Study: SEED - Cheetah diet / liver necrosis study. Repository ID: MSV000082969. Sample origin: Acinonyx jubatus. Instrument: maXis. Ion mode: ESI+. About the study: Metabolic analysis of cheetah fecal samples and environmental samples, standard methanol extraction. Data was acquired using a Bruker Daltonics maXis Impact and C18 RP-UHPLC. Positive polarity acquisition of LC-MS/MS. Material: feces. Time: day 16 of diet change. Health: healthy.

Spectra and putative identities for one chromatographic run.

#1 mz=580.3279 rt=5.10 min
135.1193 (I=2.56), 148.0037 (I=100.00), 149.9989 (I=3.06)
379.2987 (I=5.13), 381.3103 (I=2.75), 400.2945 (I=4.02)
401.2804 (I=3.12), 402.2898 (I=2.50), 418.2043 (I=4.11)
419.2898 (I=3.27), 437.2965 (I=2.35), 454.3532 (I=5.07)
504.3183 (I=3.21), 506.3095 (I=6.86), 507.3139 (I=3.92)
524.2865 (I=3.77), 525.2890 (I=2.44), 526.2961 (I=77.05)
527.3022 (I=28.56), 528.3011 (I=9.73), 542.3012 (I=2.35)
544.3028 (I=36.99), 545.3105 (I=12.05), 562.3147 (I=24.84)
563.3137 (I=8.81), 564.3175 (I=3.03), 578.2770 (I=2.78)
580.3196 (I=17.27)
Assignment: Likely formula C29H51NO7S ([M+Na]+, ion C29H51NNaO7S+).
Peak formulas, by exact mass: 562.3147 C29H49NNaO6S+ (loss of H2O); 454.3532 C26H48NO5+ (loss of C3H3NaO2S); 418.2043 C21H33NNaO4S+ (loss of C8H18O3)
Structure candidates for C29H51NO7S [M+Na]+, most likely first: CC(CCCC(C)C1CCC2C3C(O)CC4CC(O)CCC4(C)C3CC(O)C12C)C(=O)NCCS(=O)(=O)O (30%); not listed (70%)

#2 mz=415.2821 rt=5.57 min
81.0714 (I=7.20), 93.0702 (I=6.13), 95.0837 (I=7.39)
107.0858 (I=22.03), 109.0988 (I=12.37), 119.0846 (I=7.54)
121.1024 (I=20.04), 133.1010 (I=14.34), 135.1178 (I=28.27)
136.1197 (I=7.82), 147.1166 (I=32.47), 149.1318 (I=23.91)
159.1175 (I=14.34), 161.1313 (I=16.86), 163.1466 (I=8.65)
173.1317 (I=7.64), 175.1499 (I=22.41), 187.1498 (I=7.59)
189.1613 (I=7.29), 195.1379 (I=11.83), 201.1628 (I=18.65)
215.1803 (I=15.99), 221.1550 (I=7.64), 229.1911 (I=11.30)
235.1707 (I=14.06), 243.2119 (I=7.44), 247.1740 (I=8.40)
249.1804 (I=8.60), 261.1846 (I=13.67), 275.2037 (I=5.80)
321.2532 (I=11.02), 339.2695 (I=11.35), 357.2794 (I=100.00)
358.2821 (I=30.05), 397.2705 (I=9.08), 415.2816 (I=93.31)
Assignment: Level 2: Deoxycholic acid | C24H40O4 | [M+Na]+ | CC(CCC(=O)O)C1CCC2C3CCC4CC(O)CCC4(C)C3CC(O)C12C The isomer Isodeoxycholic acid (CC(CCC(=O)O)C1CCC2C3C(O)CC4CCCCC4(C)C3CC(O)C12C) fits about as well. Compound class: Lipids and lipid-like molecules > Steroids and steroid derivatives.
Peak formulas, by exact mass: 415.2816 C24H40NaO4+ (precursor); 357.2794 C24H37O2+ (loss of H3NaO2); 339.2695 C24H35O+ (loss of H5NaO3); 261.1846 C17H25O2+ (loss of C7H15NaO2); 243.2119 C18H27+ (loss of C6H13NaO4); 215.1803 C16H23+; 201.1628 C15H21+; 195.1379 C12H19O2+; 173.1317 C13H17+; 159.1175 C12H15+; 149.1318 C11H17+; 147.1166 C11H15+; 133.1010 C10H13+; 119.0846 C9H11+; 107.0858 C8H11+

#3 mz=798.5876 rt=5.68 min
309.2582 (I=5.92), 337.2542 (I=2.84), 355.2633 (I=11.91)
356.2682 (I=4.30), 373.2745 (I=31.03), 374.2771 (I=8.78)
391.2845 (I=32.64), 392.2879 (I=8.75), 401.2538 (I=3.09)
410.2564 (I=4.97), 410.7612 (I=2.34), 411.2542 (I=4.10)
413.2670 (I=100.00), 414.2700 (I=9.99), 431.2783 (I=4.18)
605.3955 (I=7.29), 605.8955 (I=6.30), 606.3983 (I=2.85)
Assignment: Composition C48H80NO8+; not identified further. Another ion of the same compound would help confirm this.
Peak formulas, by exact mass: 431.2783 C26H39O5+; 413.2670 C26H37O4+; 411.2542 C26H35O4+; 391.2845 C24H39O4+; 373.2745 C24H37O3+; 355.2633 C24H35O2+; 309.2582 C23H33+

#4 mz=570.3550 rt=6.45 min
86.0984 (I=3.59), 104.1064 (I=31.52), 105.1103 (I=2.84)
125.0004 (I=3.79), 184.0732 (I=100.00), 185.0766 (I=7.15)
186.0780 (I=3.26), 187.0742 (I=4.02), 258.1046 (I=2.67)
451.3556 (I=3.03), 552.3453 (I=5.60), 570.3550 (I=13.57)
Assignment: Level 3: LPC 22:5 | C30H52NO7P | [M+H]+.
Peak formulas, by exact mass: 570.3550 C30H53NO7P+ (precursor); 552.3453 C30H51NO6P+ (loss of H2O); 184.0732 C5H15NO4P+; 104.1064 C5H14NO+

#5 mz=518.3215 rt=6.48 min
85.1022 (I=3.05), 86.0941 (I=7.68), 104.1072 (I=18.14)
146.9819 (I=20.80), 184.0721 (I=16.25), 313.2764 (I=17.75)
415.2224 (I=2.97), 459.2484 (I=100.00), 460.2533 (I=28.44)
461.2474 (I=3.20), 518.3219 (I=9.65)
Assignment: Level 3: C24H50NO7P | [M+Na]+ | LPC 16:0 or isomer. The spectrum gives chain length, not branching or attachment site. (lysophosphatidylcholine).
Peak formulas, by exact mass: 518.3219 C24H50NNaO7P+ (precursor); 459.2484 C21H41NaO7P+ (loss of C3H9N); 415.2224 C19H37NaO6P+ (loss of C5H13NO); 313.2764 C22H35N+•; 146.9819 C2H5NaO4P+; 104.1072 C5H14NO+

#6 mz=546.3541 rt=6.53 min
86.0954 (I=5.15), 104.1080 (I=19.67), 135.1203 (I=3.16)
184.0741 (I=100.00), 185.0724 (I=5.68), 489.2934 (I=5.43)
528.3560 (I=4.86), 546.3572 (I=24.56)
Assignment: lysophosphatidylcholine; LPC 20:3; C28H52NO7P; [M+H]+.
Peak formulas, by exact mass: 546.3572 C28H53NO7P+ (precursor); 184.0741 C5H15NO4P+

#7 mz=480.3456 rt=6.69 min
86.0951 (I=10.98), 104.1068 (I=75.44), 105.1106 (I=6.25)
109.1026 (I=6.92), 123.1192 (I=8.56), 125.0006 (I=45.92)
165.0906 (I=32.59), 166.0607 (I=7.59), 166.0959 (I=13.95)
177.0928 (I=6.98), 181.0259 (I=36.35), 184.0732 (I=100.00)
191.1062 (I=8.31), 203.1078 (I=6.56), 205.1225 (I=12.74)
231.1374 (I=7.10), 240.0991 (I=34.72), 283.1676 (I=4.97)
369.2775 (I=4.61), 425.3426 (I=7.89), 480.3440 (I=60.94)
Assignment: Likely formula C24H50NO6P ([M+H]+, ion C24H51NO6P+).
Peak formulas, by exact mass: 480.3440 C24H51NO6P+ (precursor); 369.2775 C18H42O5P+ (loss of C6H9NO); 283.1676 C12H28O5P+ (loss of C12H23NO); 240.0991 C8H19NO5P+; 231.1374 C15H19O2+; 205.1225 C13H17O2+; 191.1062 C12H15O2+; 184.0732 C5H15NO4P+; 181.0259 C5H10O5P+; 165.0906 C10H13O2+; 125.0006 C2H6O4P+; 104.1068 C5H14NO+

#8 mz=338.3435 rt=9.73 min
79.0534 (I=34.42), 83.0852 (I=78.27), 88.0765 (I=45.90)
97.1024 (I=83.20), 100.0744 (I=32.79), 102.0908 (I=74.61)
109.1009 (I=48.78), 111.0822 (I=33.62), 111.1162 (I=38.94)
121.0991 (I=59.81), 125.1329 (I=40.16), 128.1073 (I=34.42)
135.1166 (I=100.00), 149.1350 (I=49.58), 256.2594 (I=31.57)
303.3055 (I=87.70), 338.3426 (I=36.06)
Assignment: Composition C22H44NO+; not identified further.
Peak formulas, by exact mass: 338.3426 C22H44NO+ (precursor); 303.3055 C22H39+ (loss of H2O + NH3); 135.1166 C10H15+; 128.1073 C7H14NO+; 125.1329 C9H17+; 111.1162 C8H15+; 109.1009 C8H13+; 102.0908 C5H12NO+; 88.0765 C4H10NO+; 83.0852 C6H11+; 79.0534 C6H7+

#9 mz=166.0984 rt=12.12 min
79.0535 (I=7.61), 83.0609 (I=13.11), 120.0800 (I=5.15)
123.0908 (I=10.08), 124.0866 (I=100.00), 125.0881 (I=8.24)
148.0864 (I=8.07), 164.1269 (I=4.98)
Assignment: Likely formula C8H11N3O ([M+H]+, ion C8H12N3O+). Class: Organonitrogen compounds.
Peak formulas, by exact mass: 148.0864 C8H10N3+ (loss of H2O); 124.0866 C6H10N3+ (loss of C2H2O); 123.0908 C7H11N2+ (loss of HNCO); 83.0609 C4H7N2+ (loss of C4H5NO); 79.0535 C6H7+ (loss of C2H5N3O)
Structure candidates for C8H11N3O [M+H]+, most likely first: N-(4,6-dimethylpyrimidin-2-yl)acetamide, CC(=O)Nc1nc(C)cc(C)n1 (5%); N-(2,5-dimethylpyrimidin-4-yl)acetamide, CC(=O)Nc1nc(C)ncc1C (in silico) (5%); not listed (90%)
